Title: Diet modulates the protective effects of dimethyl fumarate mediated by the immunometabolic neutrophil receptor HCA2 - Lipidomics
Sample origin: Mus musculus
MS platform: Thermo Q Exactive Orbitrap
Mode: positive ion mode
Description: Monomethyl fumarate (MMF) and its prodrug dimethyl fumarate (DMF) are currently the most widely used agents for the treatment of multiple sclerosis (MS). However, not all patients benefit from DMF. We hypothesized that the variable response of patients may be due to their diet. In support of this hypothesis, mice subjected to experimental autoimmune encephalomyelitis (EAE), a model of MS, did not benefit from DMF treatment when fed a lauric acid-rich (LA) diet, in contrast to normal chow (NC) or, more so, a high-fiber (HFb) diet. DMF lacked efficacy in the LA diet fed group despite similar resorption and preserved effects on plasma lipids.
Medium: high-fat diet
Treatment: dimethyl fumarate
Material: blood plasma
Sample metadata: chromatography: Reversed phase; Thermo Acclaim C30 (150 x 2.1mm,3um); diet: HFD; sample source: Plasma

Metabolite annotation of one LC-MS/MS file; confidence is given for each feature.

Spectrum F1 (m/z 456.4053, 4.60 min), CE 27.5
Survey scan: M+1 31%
60.081(101) = C3H10N+
85.029(999) = C4H5O2+
91.949(77)
397.334(49) = C24H45O4+
456.406(586) = C27H54NO4+ precursor
-> Level 3: CAR 20:0 | C27H53NO4 | [M+H]+. The spectrum gives chain length, not branching or attachment site.

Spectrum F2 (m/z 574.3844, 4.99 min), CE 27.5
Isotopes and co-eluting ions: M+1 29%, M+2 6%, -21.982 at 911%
86.097(108) = C5H12N+
91.950(135)
104.107(999) = C5H14NO+
132.085(58)
146.983(129) = C2H5NaO4P+
369.338(99) = C23H45O3+
500.218(49)
515.313(937) = C25H49NaO7P+
-> Ion C28H58NNaO7P+, likely [M+Na]+ of C28H58NO7P; structure open. Class: Glycerophospholipids. (p = 0.98)

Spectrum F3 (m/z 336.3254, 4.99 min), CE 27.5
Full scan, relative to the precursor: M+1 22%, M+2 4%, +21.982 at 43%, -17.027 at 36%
69.070(314) = C5H9+
81.070(486) = C6H9+
83.086(647) = C6H11+
95.086(611) = C7H11+
97.101(560) = C7H13+
109.102(555) = C8H13+
135.117(320) = C10H15+
301.290(559) = C22H37+
319.300(849) = C22H39O+
336.326(999) = C22H42NO+ precursor
-> Composition C22H42NO+; not identified further. (p = 0.96)

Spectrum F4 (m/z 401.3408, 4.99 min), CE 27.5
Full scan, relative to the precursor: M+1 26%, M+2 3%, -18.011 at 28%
81.070(164) = C6H9+
91.952(406)
95.086(135) = C7H11+
97.065(638) = C6H9O+
177.127(484) = C12H17O+
207.212(102) = C15H27+
271.206(93) = C19H27O+
365.319(127) = C27H41+
383.331(999) = C27H43O+
401.343(677) = C27H45O2+ precursor
-> Composition C27H45O2+; not identified further. (p = 1.00)

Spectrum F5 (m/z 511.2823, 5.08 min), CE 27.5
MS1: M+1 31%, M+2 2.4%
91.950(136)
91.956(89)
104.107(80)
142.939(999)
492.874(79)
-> No annotation.
